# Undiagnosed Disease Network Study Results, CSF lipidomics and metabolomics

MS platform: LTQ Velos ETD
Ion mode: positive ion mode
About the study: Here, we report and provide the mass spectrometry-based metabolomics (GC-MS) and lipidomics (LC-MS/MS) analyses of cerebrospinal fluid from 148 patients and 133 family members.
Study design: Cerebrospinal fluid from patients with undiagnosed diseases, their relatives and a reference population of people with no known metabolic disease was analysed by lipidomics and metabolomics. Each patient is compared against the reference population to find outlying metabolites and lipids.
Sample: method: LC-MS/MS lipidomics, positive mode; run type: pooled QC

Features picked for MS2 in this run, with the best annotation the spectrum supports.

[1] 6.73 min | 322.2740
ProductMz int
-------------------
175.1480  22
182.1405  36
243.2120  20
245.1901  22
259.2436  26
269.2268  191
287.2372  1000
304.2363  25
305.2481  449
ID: Likely formula C20H32O2 ([M+NH4]+, ion C20H36NO2+).
Annotated peaks: 305.2481 C20H33O2+ | 287.2372 C20H31O+ | 269.2268 C20H29+

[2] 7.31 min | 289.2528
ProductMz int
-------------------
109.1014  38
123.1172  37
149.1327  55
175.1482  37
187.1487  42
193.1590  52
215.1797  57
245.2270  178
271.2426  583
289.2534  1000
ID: Composition C20H33O+; not identified further.
Annotated peaks: 289.2534 C20H33O+ (precursor) | 271.2426 C20H31+ | 245.2270 C18H29+ | 215.1797 C16H23+ | 193.1590 C13H21O+ | 187.1487 C14H19+ | 175.1482 C13H19+ | 149.1327 C11H17+ | 123.1172 C9H15+ | 109.1014 C8H13+

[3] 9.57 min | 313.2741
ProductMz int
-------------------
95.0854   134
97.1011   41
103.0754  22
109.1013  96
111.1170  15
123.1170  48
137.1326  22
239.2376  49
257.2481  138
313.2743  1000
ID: Composition C19H37O3+; not identified further.
Annotated peaks: 313.2743 C19H37O3+ (precursor) | 257.2481 C16H33O2+ | 239.2376 C16H31O+ | 137.1326 C10H17+ | 123.1170 C9H15+ | 111.1170 C8H15+ | 109.1013 C8H13+ | 103.0754 C5H11O2+ | 97.1011 C7H13+ | 95.0854 C7H11+

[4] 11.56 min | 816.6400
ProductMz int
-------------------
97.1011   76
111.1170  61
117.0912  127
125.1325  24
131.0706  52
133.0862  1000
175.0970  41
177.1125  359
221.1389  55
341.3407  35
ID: Likely formula C42H86O13 ([M+NH4]+, ion C42H90NO13+). Class: Organooxygen compounds.
Annotated peaks: 221.1389 C10H21O5+ | 177.1125 C8H17O4+ | 175.0970 C8H15O4+ | 133.0862 C6H13O3+ | 131.0706 C6H11O3+ | 117.0912 C6H13O2+ | 111.1170 C8H15+ | 97.1011 C7H13+
Structure candidates for C42H86O13 [M+NH4]+, most likely first: CCCCCCCCCCCCCCCCCCOCCOCCOCCOCCOCCOCCOCCOCCOCCOCCOCCOCCO 0.49 | other 0.51

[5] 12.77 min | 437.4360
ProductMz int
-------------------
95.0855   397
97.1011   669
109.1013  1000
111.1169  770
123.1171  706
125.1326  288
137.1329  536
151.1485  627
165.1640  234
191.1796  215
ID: Likely formula C29H56O2 ([M+H]+, ion C29H57O2+).
Annotated peaks: 191.1796 C14H23+ | 165.1640 C12H21+ | 151.1485 C11H19+ | 137.1329 C10H17+ | 125.1326 C9H17+ | 123.1171 C9H15+ | 111.1169 C8H15+ | 109.1013 C8H13+ | 97.1011 C7H13+ | 95.0855 C7H11+

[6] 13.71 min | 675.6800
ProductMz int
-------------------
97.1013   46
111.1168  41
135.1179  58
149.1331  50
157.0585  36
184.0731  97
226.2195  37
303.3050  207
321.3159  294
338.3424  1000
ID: Composition C44H87N2O2+; not identified further.
Annotated peaks: 338.3424 C22H44NO+ | 321.3159 C22H41O+ | 303.3050 C22H39+ | 149.1331 C11H17+ | 135.1179 C10H15+ | 111.1168 C8H15+ | 97.1013 C7H13+

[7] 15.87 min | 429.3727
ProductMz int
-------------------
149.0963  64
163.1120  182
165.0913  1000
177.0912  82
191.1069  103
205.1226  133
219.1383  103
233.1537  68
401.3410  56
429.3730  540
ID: Composition C29H49O2+; not identified further. Class: Prenol lipids.
Annotated peaks: 429.3730 C29H49O2+ (precursor) | 401.3410 C27H45O2+ | 233.1537 C15H21O2+ | 219.1383 C14H19O2+ | 205.1226 C13H17O2+ | 191.1069 C12H15O2+ | 177.0912 C11H13O2+ | 165.0913 C10H13O2+ | 163.1120 C11H15O+ | 149.0963 C10H13O+

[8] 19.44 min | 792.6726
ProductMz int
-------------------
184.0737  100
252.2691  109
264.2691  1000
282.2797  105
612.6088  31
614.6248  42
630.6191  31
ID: Likely formula C48H91NO8 ([M+H-H2O]+, ion C48H90NO7+). Class: Sphingolipids.
Annotated peaks: 614.6248 C42H80NO+ | 282.2797 C18H36NO+ | 264.2691 C18H34N+ | 252.2691 C17H34N+ | 184.0737 C9H12O4+•

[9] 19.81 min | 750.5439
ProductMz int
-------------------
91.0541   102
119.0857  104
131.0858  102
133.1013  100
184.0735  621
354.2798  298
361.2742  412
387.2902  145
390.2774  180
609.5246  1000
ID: Composition C43H77NO7P+; not identified further. Class: Glycerophospholipids.
Annotated peaks: 609.5246 C41H69O3+ | 390.2774 C20H41NO4P+ | 387.2902 C25H39O3+ | 361.2742 C23H37O3+ | 354.2798 C24H36NO+ | 184.0735 C5H15NO4P+ | 133.1013 C10H13+ | 131.0858 C10H11+ | 119.0857 C9H11+ | 91.0541 C7H7+

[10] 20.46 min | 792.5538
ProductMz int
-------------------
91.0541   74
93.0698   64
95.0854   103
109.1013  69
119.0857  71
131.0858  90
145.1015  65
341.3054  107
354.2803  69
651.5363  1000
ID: PE 40:6, C45H78NO8P, [M+H]+; phosphatidylethanolamine by its class-specific fragments.
Annotated peaks: 651.5363 C43H71O4+ | 354.2803 C24H36NO+ | 341.3054 C21H41O3+ | 145.1015 C11H13+ | 131.0858 C10H11+ | 119.0857 C9H11+ | 109.1013 C8H13+ | 95.0854 C7H11+ | 93.0698 C7H9+ | 91.0541 C7H7+

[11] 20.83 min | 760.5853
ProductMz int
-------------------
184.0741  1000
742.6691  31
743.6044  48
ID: Fragments are those of a phosphatidylcholine. Mass fits PC 34:1, C42H82NO8P, as [M+H]+. Sum composition; the individual chains are not resolved.
Annotated peaks: 184.0741 C5H15NO4P+

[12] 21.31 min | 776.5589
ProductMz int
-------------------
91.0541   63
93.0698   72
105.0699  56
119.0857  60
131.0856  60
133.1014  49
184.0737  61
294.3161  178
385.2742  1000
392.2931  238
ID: Composition C45H79NO7P+; not identified further. Class: Glycerophospholipids.
Annotated peaks: 392.2931 C20H43NO4P+ | 385.2742 C25H37O3+ | 294.3161 C20H40N+ | 184.0737 C5H15NO4P+ | 133.1014 C10H13+ | 131.0856 C10H11+ | 119.0857 C9H11+ | 105.0699 C8H9+ | 93.0698 C7H9+ | 91.0541 C7H7+

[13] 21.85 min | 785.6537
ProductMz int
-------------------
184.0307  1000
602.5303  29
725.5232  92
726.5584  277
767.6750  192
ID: Composition C45H90N2O6P+; not identified further.

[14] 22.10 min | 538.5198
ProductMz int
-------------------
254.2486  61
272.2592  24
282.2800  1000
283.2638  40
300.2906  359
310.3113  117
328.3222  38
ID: Likely formula C34H67NO3 ([M+H]+, ion C34H68NO3+). Class: Fatty Acyls.
Annotated peaks: 310.3113 C20H40NO+ | 300.2906 C18H38NO2+ | 283.2638 C18H35O2+ | 282.2800 C18H36NO+ | 254.2486 C16H32NO+
Structure candidates for C34H67NO3 [M+H]+, most likely first: 2-(hexadecanoylamino)ethyl hexadecanoate, CCCCCCCCCCCCCCCC(=O)NCCOC(=O)CCCCCCCCCCCCCCC 0.25 | N-hexadecanoyl-N-(2-hydroxyethyl)hexadecanamide, CCCCCCCCCCCCCCCC(=O)N(CCO)C(=O)CCCCCCCCCCCCCCC 0.06 | other 0.69

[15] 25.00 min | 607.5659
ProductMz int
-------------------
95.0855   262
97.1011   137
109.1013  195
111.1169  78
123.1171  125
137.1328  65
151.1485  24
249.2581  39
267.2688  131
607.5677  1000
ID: Composition C39H75O4+; not identified further. Class: Glycerolipids.
Annotated peaks: 607.5677 C39H75O4+ (precursor) | 267.2688 C18H35O+ | 249.2581 C18H33+ | 151.1485 C11H19+ | 137.1328 C10H17+ | 123.1171 C9H15+ | 111.1169 C8H15+ | 109.1013 C8H13+ | 97.1011 C7H13+ | 95.0855 C7H11+
